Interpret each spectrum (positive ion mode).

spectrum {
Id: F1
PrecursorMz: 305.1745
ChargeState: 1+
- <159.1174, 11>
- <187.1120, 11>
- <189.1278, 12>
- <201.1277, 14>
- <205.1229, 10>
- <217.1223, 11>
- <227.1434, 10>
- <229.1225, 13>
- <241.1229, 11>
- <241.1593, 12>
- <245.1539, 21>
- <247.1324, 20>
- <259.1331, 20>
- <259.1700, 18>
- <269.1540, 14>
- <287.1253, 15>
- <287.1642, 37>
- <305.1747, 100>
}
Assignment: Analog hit: parthenolide | C=C1C(=O)OC2C1CCC(C)=CCCC1(C)OC21 | [M+H]+ | delta +56.0262 | +C3H4O. Formula C18H24O4, [M+H]+. The link is tentative. It comes off at 15.0 min.
Fragment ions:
  305.1747 precursor
  287.1642 C18H23O3+ (loss of H2O)
  269.1540 C18H21O2+ (loss of 2 H2O)
  259.1700 C17H23O2+ (loss of CH2O2)
  259.1331 C16H19O3+ (loss of C2H6O)
  247.1324 C15H19O3+ (loss of C3H6O)
  245.1539 C16H21O2+ (loss of C2H4O2)
  241.1593 C17H21O+ (loss of CH2O2 + H2O)
  229.1225 C15H17O2+ (loss of C3H8O2)
  227.1434 C16H19O+ (loss of C2H6O3)
  217.1223 C14H17O2+ (loss of C4H8O2)
  201.1277 C14H17O+
  189.1278 C13H17O+
  187.1120 C13H15O+
  159.1174 C12H15+

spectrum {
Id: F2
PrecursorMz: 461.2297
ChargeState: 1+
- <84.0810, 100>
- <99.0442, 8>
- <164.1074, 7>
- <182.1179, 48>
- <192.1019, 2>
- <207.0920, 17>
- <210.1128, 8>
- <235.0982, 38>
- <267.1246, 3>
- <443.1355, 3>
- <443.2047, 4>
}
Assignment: Likely formula C25H28N6O3 ([M+H]+, ion C25H29N6O3+). Class: Benzene and substituted derivatives. It comes off at 15.2 min.
Fragment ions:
  235.0982 C14H11N4+
  210.1128 C11H16NO3+
  207.0920 C14H11N2+
  182.1179 C10H16NO2+
  164.1074 C10H14NO+
  99.0442 C5H7O2+
  84.0810 C5H10N+
Candidates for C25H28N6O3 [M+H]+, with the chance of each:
  CC(=O)CCC(=O)NC1(C(=O)NCc2ccc(-c3ccccc3-c3nn[nH]n3)cc2)CCCC1 (in silico) (13%)
  O=CCCCC(=O)NC1(C(=O)NCc2ccc(-c3ccccc3-c3nn[nH]n3)cc2)CCCC1 (10%)
  not listed (77%)

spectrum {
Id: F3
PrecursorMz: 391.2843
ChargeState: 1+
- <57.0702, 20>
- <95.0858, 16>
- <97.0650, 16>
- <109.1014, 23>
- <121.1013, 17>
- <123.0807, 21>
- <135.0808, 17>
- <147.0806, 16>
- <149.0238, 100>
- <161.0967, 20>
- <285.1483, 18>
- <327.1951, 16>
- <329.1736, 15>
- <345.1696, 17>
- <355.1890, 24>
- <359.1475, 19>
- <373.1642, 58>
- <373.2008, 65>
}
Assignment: Ion formula C24H39O4+; adduct and structure open. It comes off at 15.3 min.
Fragment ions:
  161.0967 C11H13O+
  149.0238 C8H5O3+
  147.0806 C10H11O+
  135.0808 C9H11O+
  123.0807 C8H11O+
  121.1013 C9H13+
  109.1014 C8H13+
  97.0650 C6H9O+
  95.0858 C7H11+
  57.0702 C4H9+
Candidates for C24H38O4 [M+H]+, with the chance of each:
  Dioctyl Phthalate, CCCCCCCCOC(=O)c1ccccc1C(=O)OCCCCCCCC (6%)
  CCCCCCC(C)OC(=O)c1ccccc1C(=O)OC(C)CCCCCC (4%)
  not listed (90%)

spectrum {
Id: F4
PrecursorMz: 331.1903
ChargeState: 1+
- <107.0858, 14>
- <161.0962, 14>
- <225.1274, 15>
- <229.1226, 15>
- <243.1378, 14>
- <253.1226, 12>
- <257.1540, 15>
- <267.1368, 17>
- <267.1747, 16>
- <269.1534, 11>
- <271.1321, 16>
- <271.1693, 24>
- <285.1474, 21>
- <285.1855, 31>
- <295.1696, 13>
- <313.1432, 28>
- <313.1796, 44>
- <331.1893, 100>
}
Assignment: Ion formula C20H27O4+; adduct and structure open. It comes off at 15.4 min.
Fragment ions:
  331.1893 precursor
  313.1796 C20H25O3+ (loss of H2O)
  295.1696 C20H23O2+ (loss of 2 H2O)
  285.1855 C19H25O2+ (loss of CH2O2)
  271.1693 C18H23O2+ (loss of C2H4O2)
  271.1321 C17H19O3+ (loss of C3H8O)
  269.1534 C18H21O2+ (loss of C2H6O2)
  267.1747 C19H23O+ (loss of CH2O2 + H2O)
  257.1540 C17H21O2+ (loss of C3H6O2)
  253.1226 C17H17O2+ (loss of C3H10O2)
  243.1378 C16H19O2+ (loss of C4H8O2)
  229.1226 C15H17O2+
  225.1274 C16H17O+
  161.0962 C11H13O+
  107.0858 C8H11+

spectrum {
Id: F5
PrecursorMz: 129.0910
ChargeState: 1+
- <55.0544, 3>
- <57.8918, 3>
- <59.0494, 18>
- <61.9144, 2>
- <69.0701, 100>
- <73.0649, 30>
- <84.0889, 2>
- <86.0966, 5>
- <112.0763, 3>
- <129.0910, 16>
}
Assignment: Likely formula C7H12O2 ([M+H]+, ion C7H13O2+). It comes off at 15.5 min.
Fragment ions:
  129.0910 precursor
  73.0649 C4H9O+ (loss of C3H4O)
  69.0701 C5H9+ (loss of C2H4O2)
  59.0494 C3H7O+ (loss of C4H6O)

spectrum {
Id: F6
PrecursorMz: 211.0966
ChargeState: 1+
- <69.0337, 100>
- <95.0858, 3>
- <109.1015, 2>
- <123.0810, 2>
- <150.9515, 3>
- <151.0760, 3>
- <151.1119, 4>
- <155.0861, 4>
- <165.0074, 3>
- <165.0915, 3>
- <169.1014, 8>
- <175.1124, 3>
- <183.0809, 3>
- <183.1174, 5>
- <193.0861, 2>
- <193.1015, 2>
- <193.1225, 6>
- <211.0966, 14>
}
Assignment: Ion formula C11H15O4+; adduct and structure open. It comes off at 15.5 min.
Fragment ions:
  211.0966 precursor
  69.0337 C4H5O+

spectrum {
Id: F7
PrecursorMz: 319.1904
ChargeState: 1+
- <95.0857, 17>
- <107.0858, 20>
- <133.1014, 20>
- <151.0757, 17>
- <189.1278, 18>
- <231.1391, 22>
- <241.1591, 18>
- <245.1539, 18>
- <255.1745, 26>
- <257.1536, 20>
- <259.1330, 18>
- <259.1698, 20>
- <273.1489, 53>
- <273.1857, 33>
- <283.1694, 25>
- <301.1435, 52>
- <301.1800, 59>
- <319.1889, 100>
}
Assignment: Ion formula C19H27O4+; adduct and structure open. It comes off at 15.6 min.
Fragment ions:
  319.1889 precursor
  301.1800 C19H25O3+ (loss of H2O)
  283.1694 C19H23O2+ (loss of 2 H2O)
  273.1857 C18H25O2+ (loss of CH2O2)
  273.1489 C17H21O3+ (loss of C2H6O)
  259.1698 C17H23O2+ (loss of C2H4O2)
  259.1330 C16H19O3+ (loss of C3H8O)
  257.1536 C17H21O2+ (loss of C2H6O2)
  255.1745 C18H23O+ (loss of CH2O2 + H2O)
  245.1539 C16H21O2+ (loss of C3H6O2)
  241.1591 C17H21O+ (loss of C2H6O3)
  231.1391 C15H19O2+ (loss of C4H8O2)
  189.1278 C13H17O+
  151.0757 C9H11O2+
  133.1014 C10H13+
  107.0858 C8H11+
  95.0857 C7H11+

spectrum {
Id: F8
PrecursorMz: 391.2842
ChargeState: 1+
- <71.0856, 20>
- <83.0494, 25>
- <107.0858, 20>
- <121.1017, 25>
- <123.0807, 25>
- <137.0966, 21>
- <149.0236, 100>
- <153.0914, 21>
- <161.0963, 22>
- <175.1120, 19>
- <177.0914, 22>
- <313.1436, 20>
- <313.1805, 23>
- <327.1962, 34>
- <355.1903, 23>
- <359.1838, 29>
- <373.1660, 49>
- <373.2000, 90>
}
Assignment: Ion formula C24H39O4+; adduct and structure open. It comes off at 15.6 min.
Fragment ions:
  177.0914 C11H13O2+
  175.1120 C12H15O+
  161.0963 C11H13O+
  153.0914 C9H13O2+
  149.0236 C8H5O3+
  137.0966 C9H13O+
  123.0807 C8H11O+
  121.1017 C9H13+
  107.0858 C8H11+
  83.0494 C5H7O+
  71.0856 C5H11+

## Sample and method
MS platform: Q Exactive HF
Preparation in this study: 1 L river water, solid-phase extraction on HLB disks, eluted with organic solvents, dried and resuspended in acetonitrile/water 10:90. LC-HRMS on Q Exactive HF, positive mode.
Sample metadata: material: river surface water; setting: river, Luxembourg monitoring; extract: solid-phase extraction (HLB disk), acetonitrile/water 10:90; method: LC-HRMS Q Exactive HF, positive mode
Data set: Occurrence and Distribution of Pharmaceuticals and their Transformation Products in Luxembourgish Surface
Keywords: non-target screening, MetFrag, open source, cheminformatics, transformation products, HRMS
